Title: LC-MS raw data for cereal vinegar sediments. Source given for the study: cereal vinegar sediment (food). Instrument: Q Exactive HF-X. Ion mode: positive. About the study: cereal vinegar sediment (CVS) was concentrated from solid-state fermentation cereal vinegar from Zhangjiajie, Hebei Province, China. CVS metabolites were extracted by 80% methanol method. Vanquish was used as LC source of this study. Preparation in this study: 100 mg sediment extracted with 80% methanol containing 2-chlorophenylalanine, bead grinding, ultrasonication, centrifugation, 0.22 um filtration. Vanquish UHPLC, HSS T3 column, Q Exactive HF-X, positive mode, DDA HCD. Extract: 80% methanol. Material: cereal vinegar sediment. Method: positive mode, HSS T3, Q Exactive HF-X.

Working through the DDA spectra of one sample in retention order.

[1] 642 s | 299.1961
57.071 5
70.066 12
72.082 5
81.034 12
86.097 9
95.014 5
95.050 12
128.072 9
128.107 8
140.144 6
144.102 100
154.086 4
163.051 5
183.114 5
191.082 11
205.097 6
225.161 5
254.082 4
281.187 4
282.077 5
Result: Best ion formula, uncertain: C15H27N2O4+. This ion alone may not settle the call. Confidence 0.50.
Peaks:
57.071: C4H9+
70.066: C4H8N+
72.082: C4H10N+
81.034: C5H5O+
86.097: C5H12N+
95.014: C5H3O2+
95.050: C6H7O+
128.072: C6H10NO2+ (loss of C9H17NO2)
128.107: C7H14NO+ (loss of C8H13NO3)
140.144: C9H18N+ (loss of C6H9NO4)
144.102: C7H14NO2+ (loss of C8H13NO2)
154.086: C8H12NO2+ (loss of C7H15NO2)
163.051: C8H7N2O2+ (loss of C7H20O2)
183.114: C9H15N2O2+ (loss of C6H12O2)
225.161: C12H21N2O2+ (loss of C3H6O2)
281.187: C15H25N2O3+ (loss of H2O)

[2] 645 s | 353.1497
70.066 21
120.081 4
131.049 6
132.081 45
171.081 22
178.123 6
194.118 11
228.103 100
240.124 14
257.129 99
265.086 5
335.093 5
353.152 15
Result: Ion C20H21N2O4+, likely [M+H]+ of C20H20N2O4; structure open. Class: Carboxylic acids and derivatives. Confidence 0.95.
Peaks:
70.066: C4H8N+
120.081: C8H10N+
131.049: C9H7O+
132.081: C9H10N+
171.081: C12H11O+ (loss of C8H10N2O3)
178.123: C11H16NO+ (loss of C9H5NO3)
194.118: C11H16NO2+ (loss of C9H5NO2)
228.103: C14H14NO2+ (loss of C6H7NO2)
257.129: C15H17N2O2+ (loss of C5H4O2)
265.086: C17H13O3+ (loss of C3H8N2O)
353.152: precursor

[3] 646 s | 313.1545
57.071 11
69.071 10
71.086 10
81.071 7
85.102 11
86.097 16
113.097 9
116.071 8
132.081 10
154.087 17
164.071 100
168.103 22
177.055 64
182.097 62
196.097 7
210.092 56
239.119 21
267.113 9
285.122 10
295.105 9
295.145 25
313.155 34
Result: Ion C18H21N2O3+, likely [M+H]+ of C18H20N2O3; structure open. Confidence 0.83.
Peaks:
57.071: C4H9+
69.071: C5H9+
71.086: C5H11+
81.071: C6H9+
85.102: C6H13+
86.097: C5H12N+
113.097: C7H13O+
116.071: C5H10NO2+ (loss of C13H11NO)
132.081: C9H10N+ (loss of C9H11NO3)
154.087: C8H12NO2+ (loss of C10H9NO)
164.071: C9H10NO2+ (loss of C9H11NO)
168.103: C9H14NO2+ (loss of C9H7NO)
177.055: C10H9O3+ (loss of C8H12N2)
182.097: C13H12N+ (loss of C5H9NO3)
196.097: C10H14NO3+ (loss of C8H7N)
210.092: C14H12NO+ (loss of C4H9NO2)
239.119: C15H15N2O+ (loss of C3H6O2)
295.145: C18H19N2O2+ (loss of H2O)
313.155: precursor

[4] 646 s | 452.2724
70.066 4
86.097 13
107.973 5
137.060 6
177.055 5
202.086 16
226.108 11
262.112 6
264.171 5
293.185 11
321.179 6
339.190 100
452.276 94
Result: Ion C21H39N3NaO6+, likely [M+Na]+ of C21H39N3O6; structure open. Confidence 0.93.
Peaks:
70.066: C4H8N+
86.097: C5H12N+
137.060: C8H9O2+
177.055: C10H9O3+
202.086: C12H12NO2+
226.108: C11H16NO4+
264.171: C14H22N3O2+ (loss of C7H17NaO4)
293.185: C14H26N2NaO3+ (loss of C7H13NO3)
321.179: C15H26N2NaO4+ (loss of C6H13NO2)
339.190: C15H28N2NaO5+ (loss of C6H11NO)
452.276: precursor

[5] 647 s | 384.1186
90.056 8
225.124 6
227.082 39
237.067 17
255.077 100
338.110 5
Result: Ion C19H18N3O6+; neutral C19H17N3O6, RDBE 13; structure open.
Peaks:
90.056: C3H8NO2+
227.082: C13H11N2O2+ (loss of C6H7NO4)
237.067: C14H9N2O2+ (loss of C5H9NO4)
255.077: C14H11N2O3+ (loss of C5H7NO3)

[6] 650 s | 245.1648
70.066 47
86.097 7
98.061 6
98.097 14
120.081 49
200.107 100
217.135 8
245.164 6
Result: Best ion formula, uncertain: C15H21N2O+. Confidence 0.84.
Peaks:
70.066: C4H8N+ (loss of C11H13NO)
86.097: C5H12N+ (loss of C10H9NO)
98.061: C5H8NO+ (loss of C10H13N)
98.097: C6H12N+ (loss of C9H9NO)
120.081: C8H10N+ (loss of C7H11NO)
200.107: C13H14NO+ (loss of C2H7N)
217.135: C13H17N2O+ (loss of C2H4)
245.164: precursor

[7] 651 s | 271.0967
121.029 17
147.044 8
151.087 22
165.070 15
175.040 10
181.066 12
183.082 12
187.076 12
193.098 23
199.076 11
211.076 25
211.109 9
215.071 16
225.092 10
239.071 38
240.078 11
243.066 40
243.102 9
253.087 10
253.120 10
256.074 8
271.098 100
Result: Precursor ion composition C16H15O4+; no structure assigned.
Peaks:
121.029: C7H5O2+ (loss of C9H10O2)
147.044: C9H7O2+ (loss of C7H8O2)
165.070: C13H9+ (loss of C3H6O4)
175.040: C10H7O3+ (loss of C6H8O)
181.066: C13H9O+ (loss of C3H6O3)
183.082: C13H11O+ (loss of C3H4O3)
187.076: C12H11O2+ (loss of C4H4O2)
199.076: C13H11O2+ (loss of C3H4O2)
211.076: C14H11O2+ (loss of C2H4O2)
215.071: C13H11O3+ (loss of C3H4O)
225.092: C15H13O2+ (loss of CH2O2)
239.071: C15H11O3+ (loss of CH4O)
240.078: C15H12O3+•
243.066: C14H11O4+ (loss of C2H4)
243.102: C15H15O3+ (loss of CO)
253.087: C16H13O3+ (loss of H2O)
256.074: C15H12O4+•
271.098: precursor

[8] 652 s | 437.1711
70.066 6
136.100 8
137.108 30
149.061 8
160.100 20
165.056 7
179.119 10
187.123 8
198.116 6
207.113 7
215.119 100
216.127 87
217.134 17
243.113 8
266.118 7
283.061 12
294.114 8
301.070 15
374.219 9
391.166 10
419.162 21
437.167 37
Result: Ion C24H25N2O6+, likely [M+H]+ of C24H24N2O6; structure open. Confidence 0.72.
Peaks:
70.066: C4H8N+
137.108: C8H13N2+
149.061: C9H9O2+
160.100: C10H12N2+•
165.056: C9H9O3+
179.119: C10H15N2O+
187.123: C12H15N2+
207.113: C11H15N2O2+
215.119: C13H15N2O+
216.127: C13H16N2O+•
217.134: C13H17N2O+
243.113: C14H15N2O2+ (loss of C10H10O4)
266.118: C17H16NO2+ (loss of C7H9NO4)
283.061: C16H11O5+ (loss of C8H14N2O)
294.114: C18H16NO3+ (loss of C6H9NO3)
391.166: C23H23N2O4+ (loss of CH2O2)
419.162: C24H23N2O5+ (loss of H2O)

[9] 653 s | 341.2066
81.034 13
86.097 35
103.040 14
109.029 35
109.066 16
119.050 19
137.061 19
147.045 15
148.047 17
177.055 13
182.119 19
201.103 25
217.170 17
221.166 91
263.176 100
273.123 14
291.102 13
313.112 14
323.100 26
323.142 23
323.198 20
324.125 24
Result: Best ion formula, uncertain: C17H29N2O5+. Confidence 0.56.
Peaks:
81.034: C5H5O+
86.097: C5H12N+
103.040: C4H7O3+
109.029: C6H5O2+
109.066: C7H9O+
119.050: C8H7O+
137.061: C8H9O2+
147.045: C9H7O2+ (loss of C8H22N2O3)
177.055: C10H9O3+ (loss of C7H20N2O2)
182.119: C10H16NO2+ (loss of C7H13NO3)
217.170: C14H21N2+ (loss of C3H8O5)
221.166: C13H21N2O+ (loss of C4H8O4)
263.176: C15H23N2O2+ (loss of C2H6O3)
323.198: C17H27N2O4+ (loss of H2O)

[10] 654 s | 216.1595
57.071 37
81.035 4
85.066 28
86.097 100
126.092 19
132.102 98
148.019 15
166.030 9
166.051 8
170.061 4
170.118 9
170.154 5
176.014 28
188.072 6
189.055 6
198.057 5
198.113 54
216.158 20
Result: Ion C11H22NO3+, likely [M+H]+ of C11H21NO3; structure open. Class: Carboxylic acids and derivatives. Confidence 1.00.
Peaks:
57.071: C4H9+ (loss of C7H13NO3)
81.035: C5H5O+ (loss of C6H17NO2)
85.066: C5H9O+ (loss of C6H13NO2)
86.097: C5H12N+ (loss of C6H10O3)
126.092: C7H12NO+ (loss of C4H10O2)
132.102: C6H14NO2+ (loss of C5H8O)
170.118: C9H16NO2+ (loss of C2H6O)
170.154: C10H20NO+ (loss of CH2O2)
216.158: precursor

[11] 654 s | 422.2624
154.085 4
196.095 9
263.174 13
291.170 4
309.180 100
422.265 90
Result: Ion C20H37N3NaO5+, likely [M+Na]+ of C20H37N3O5; structure open. Confidence 0.97.
Peaks:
154.085: C6H13NNaO2+
263.174: C13H24N2NaO2+ (loss of C7H13NO3)
291.170: C14H24N2NaO3+ (loss of C6H13NO2)
309.180: C14H26N2NaO4+ (loss of C6H11NO)
422.265: precursor

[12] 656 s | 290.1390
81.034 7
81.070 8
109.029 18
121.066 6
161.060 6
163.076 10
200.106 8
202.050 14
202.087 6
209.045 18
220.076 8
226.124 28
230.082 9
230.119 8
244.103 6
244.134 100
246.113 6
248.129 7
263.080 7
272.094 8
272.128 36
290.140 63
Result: The ion is C16H20NO4+. Confidence 0.98.
Peaks:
81.034: C5H5O+
81.070: C6H9+
109.029: C6H5O2+ (loss of C10H15NO2)
121.066: C8H9O+ (loss of C8H11NO3)
161.060: C10H9O2+ (loss of C6H11NO2)
163.076: C10H11O2+ (loss of C6H9NO2)
202.050: C11H8NO3+ (loss of C5H12O)
202.087: C12H12NO2+ (loss of C4H8O2)
220.076: C15H10NO+ (loss of CH10O3)
226.124: C15H16NO+ (loss of CH2O2 + H2O)
230.082: C13H12NO3+ (loss of C3H8O)
230.119: C14H16NO2+ (loss of C2H4O2)
244.134: C15H18NO2+ (loss of CH2O2)
246.113: C14H16NO3+ (loss of C2H4O)
248.129: C14H18NO3+ (loss of C2H2O)
290.140: precursor
Ranked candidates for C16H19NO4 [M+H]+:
2-(hept-6-ynoylamino)-3-(4-hydroxyphenyl)propanoic acid, C#CCCCCC(=O)NC(Cc1ccc(O)cc1)C(=O)O (0.19)
not listed (0.81)

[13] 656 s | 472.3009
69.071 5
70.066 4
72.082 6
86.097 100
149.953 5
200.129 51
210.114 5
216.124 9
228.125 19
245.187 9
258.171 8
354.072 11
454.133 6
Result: Ion C23H42N3O7+, likely [M+H]+ of C23H41N3O7; structure open. Confidence 0.94.
Peaks:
69.071: C5H9+
70.066: C4H8N+
72.082: C4H10N+
86.097: C5H12N+
200.129: C10H18NO3+
210.114: C11H16NO3+
216.124: C10H18NO4+
228.125: C11H18NO4+
245.187: C12H25N2O3+
258.171: C13H24NO4+

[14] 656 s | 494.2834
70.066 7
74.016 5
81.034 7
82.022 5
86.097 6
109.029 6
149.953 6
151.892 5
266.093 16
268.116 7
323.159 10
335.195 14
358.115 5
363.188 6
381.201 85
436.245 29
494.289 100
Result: Ion C23H41N3NaO7+, likely [M+Na]+ of C23H41N3O7; structure open. This ion alone may not settle the call. Confidence 0.90.
Peaks:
70.066: C4H8N+
81.034: C5H5O+
86.097: C5H12N+
109.029: C6H5O2+
268.116: C11H19NNaO5+
323.159: C14H24N2NaO5+ (loss of C9H17NO2)
335.195: C16H28N2NaO4+ (loss of C7H13NO3)
381.201: C17H30N2NaO6+ (loss of C6H11NO)
494.289: precursor

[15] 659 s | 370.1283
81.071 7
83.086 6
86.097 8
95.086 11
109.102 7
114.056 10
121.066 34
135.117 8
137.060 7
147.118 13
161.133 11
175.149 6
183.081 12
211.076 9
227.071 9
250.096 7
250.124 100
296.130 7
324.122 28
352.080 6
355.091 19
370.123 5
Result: Best ion formula, uncertain: C20H20NO6+. Confidence 0.57.
Peaks:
81.071: C6H9+
83.086: C6H11+
86.097: C5H12N+
95.086: C7H11+
109.102: C8H13+
114.056: C5H8NO2+
121.066: C8H9O+
135.117: C10H15+
137.060: C8H9O2+
147.118: C11H15+
183.081: C13H11O+ (loss of C7H9NO5)
211.076: C14H11O2+ (loss of C6H9NO4)
227.071: C14H11O3+ (loss of C6H9NO3)
250.124: C17H16NO+ (loss of C3H4O5)
296.130: C18H18NO3+ (loss of C2H2O3)

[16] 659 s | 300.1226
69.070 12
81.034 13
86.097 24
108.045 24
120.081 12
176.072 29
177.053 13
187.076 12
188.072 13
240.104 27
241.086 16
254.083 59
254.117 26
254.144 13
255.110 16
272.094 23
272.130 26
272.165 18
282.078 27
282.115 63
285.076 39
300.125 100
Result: The ion is C17H18NO4+. Confidence 0.99.
Peaks:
69.070: C5H9+
81.034: C5H5O+
86.097: C5H12N+
108.045: C6H6NO+ (loss of C11H12O3)
120.081: C8H10N+ (loss of C9H8O4)
176.072: C10H10NO2+ (loss of C7H8O2)
187.076: C12H11O2+ (loss of C5H7NO2)
188.072: C11H10NO2+ (loss of C6H8O2)
254.083: C15H12NO3+ (loss of C2H6O)
272.094: C15H14NO4+ (loss of C2H4)
272.130: C16H18NO3+ (loss of CO)
282.115: C17H16NO3+ (loss of H2O)
300.125: precursor

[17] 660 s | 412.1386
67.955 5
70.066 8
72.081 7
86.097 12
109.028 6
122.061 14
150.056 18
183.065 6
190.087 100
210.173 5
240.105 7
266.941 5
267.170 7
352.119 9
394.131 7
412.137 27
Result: C22H22NO7+ fits the precursor and fragments; [M+H]+ of C22H21NO7. Structure not assigned.
Peaks:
70.066: C4H8N+
72.081: C4H10N+
86.097: C5H12N+
109.028: C6H5O2+
122.061: C7H8NO+
150.056: C8H8NO2+
183.065: C9H11O4+
190.087: C11H12NO2+
352.119: C20H18NO5+ (loss of C2H4O2)
394.131: C22H20NO6+ (loss of H2O)
412.137: precursor

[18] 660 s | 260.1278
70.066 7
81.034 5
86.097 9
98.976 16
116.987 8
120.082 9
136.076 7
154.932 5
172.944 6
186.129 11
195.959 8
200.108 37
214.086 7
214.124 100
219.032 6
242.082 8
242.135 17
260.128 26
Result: The ion is C15H18NO3+. Confidence 1.00.
Peaks:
70.066: C4H8N+ (loss of C11H10O3)
81.034: C5H5O+ (loss of C10H13NO2)
86.097: C5H12N+ (loss of C10H6O3)
120.082: C8H10N+ (loss of C7H8O3)
136.076: C8H10NO+ (loss of C7H8O2)
186.129: C13H16N+ (loss of C2H2O3)
200.108: C13H14NO+ (loss of C2H4O2)
214.124: C14H16NO+ (loss of CH2O2)
260.128: precursor
Ranked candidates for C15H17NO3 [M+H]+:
2-(hex-5-ynoylamino)-3-phenylpropanoic acid, C#CCCCC(=O)NC(Cc1ccccc1)C(=O)O (0.13)
not listed (0.87)

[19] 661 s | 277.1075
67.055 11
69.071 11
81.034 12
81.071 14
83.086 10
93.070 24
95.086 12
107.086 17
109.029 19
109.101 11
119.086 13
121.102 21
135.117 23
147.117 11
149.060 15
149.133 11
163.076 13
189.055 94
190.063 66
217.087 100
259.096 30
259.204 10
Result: Ion C15H17O5+, likely [M+H]+ of C15H16O5; structure open. Confidence 0.94.
Peaks:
67.055: C5H7+
69.071: C5H9+
81.034: C5H5O+ (loss of C10H12O4)
81.071: C6H9+ (loss of C9H8O5)
83.086: C6H11+ (loss of C9H6O5)
93.070: C7H9+ (loss of C8H8O5)
95.086: C7H11+ (loss of C8H6O5)
107.086: C8H11+ (loss of C7H6O5)
109.029: C6H5O2+ (loss of C9H12O3)
109.101: C8H13+ (loss of C7H4O5)
119.086: C9H11+ (loss of C6H6O5)
121.102: C9H13+ (loss of C6H4O5)
147.117: C11H15+ (loss of C4H2O5)
149.060: C9H9O2+ (loss of C6H8O3)
163.076: C10H11O2+ (loss of C5H6O3)
189.055: C11H9O3+ (loss of C4H8O2)
190.063: C11H10O3+•
217.087: C13H13O3+ (loss of C2H4O2)

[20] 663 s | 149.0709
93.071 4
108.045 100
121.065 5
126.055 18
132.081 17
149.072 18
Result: The ion is C8H9N2O+. Confidence 1.00.
Peaks:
93.071: C7H9+ (loss of CN2O)
108.045: C6H6NO+ (loss of C2H3N)
149.072: precursor

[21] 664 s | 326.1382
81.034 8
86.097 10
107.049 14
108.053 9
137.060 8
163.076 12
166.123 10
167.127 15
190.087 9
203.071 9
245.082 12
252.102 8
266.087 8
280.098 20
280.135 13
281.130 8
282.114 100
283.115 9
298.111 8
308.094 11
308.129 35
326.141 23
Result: Formula C19H19NO4 ([M+H]+), rings plus double bonds: 11. No structure assigned.
Peaks:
81.034: C5H5O+
86.097: C5H12N+
107.049: C7H7O+
137.060: C8H9O2+ (loss of C11H11NO2)
163.076: C10H11O2+ (loss of C9H9NO2)
190.087: C11H12NO2+ (loss of C8H8O2)
203.071: C12H11O3+ (loss of C7H9NO)
245.082: C14H13O4+ (loss of C5H7N)
252.102: C16H14NO2+ (loss of C3H6O2)
280.098: C17H14NO3+ (loss of C2H6O)
280.135: C18H18NO2+ (loss of CH2O2)
282.114: C17H16NO3+ (loss of C2H4O)
308.129: C19H18NO3+ (loss of H2O)
326.141: precursor

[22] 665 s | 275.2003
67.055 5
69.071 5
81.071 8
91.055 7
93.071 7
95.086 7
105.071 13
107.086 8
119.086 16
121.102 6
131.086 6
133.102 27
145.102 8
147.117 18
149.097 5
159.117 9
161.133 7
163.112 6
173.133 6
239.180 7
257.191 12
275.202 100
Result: The ion is C18H27O2+. Class: Fatty Acyls. Confidence 1.00.
Peaks:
67.055: C5H7+
69.071: C5H9+
81.071: C6H9+ (loss of C12H18O2)
91.055: C7H7+ (loss of C11H20O2)
93.071: C7H9+ (loss of C11H18O2)
95.086: C7H11+ (loss of C11H16O2)
105.071: C8H9+ (loss of C10H18O2)
107.086: C8H11+ (loss of C10H16O2)
119.086: C9H11+ (loss of C9H16O2)
121.102: C9H13+ (loss of C9H14O2)
131.086: C10H11+ (loss of C8H16O2)
133.102: C10H13+ (loss of C8H14O2)
145.102: C11H13+ (loss of C7H14O2)
147.117: C11H15+ (loss of C7H12O2)
149.097: C10H13O+ (loss of C8H14O)
159.117: C12H15+ (loss of C6H12O2)
161.133: C12H17+ (loss of C6H10O2)
163.112: C11H15O+ (loss of C7H12O)
173.133: C13H17+ (loss of C5H10O2)
239.180: C18H23+ (loss of 2 H2O)
257.191: C18H25O+ (loss of H2O)
275.202: precursor

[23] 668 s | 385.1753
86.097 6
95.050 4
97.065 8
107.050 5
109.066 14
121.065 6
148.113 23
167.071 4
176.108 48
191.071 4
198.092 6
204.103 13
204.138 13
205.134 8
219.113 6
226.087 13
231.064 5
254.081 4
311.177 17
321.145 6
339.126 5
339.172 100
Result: Ion C21H25N2O5+, likely [M+H]+ of C21H24N2O5; structure open. Confidence 0.83.
Peaks:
86.097: C5H12N+
95.050: C6H7O+
97.065: C6H9O+
107.050: C7H7O+
109.066: C7H9O+
121.065: C8H9O+
148.113: C10H14N+
167.071: C9H11O3+
176.108: C11H14NO+
191.071: C11H11O3+ (loss of C10H14N2O2)
198.092: C13H12NO+ (loss of C8H13NO4)
204.103: C12H14NO2+ (loss of C9H11NO3)
204.138: C13H18NO+ (loss of C8H7NO4)
205.134: C12H17N2O+ (loss of C9H8O4)
219.113: C12H15N2O2+ (loss of C9H10O3)
226.087: C14H12NO2+ (loss of C7H13NO3)
311.177: C19H23N2O2+ (loss of C2H2O3)
321.145: C16H21N2O5+ (loss of C5H4)
339.172: C20H23N2O3+ (loss of CH2O2)

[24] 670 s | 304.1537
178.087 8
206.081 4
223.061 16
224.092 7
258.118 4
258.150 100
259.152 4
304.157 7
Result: Best ion formula, uncertain: C17H22NO4+. Confidence 0.63.
Peaks:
178.087: C10H12NO2+ (loss of C7H10O2)
206.081: C11H12NO3+ (loss of C6H10O)
224.092: C11H14NO4+ (loss of C6H8)
258.150: C16H20NO2+ (loss of CH2O2)
304.157: precursor

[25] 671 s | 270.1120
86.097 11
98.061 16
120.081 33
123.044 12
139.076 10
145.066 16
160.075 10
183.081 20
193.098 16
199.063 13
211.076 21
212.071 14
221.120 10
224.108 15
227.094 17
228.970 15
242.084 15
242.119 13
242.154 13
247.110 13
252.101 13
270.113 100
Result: Best ion formula, uncertain: C16H16NO3+. Confidence 0.88.
Peaks:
98.061: C5H8NO+ (loss of C11H8O2)
120.081: C8H10N+ (loss of C8H6O3)
123.044: C7H7O2+ (loss of C9H9NO)
139.076: C8H11O2+ (loss of C8H5NO)
145.066: C10H9O+ (loss of C6H7NO2)
183.081: C13H11O+ (loss of C3H5NO2)
211.076: C14H11O2+ (loss of C2H5NO)
212.071: C13H10NO2+ (loss of C3H6O)
224.108: C15H14NO+ (loss of CH2O2)
227.094: C14H13NO2+•
242.119: C15H16NO2+ (loss of CO)
270.113: precursor
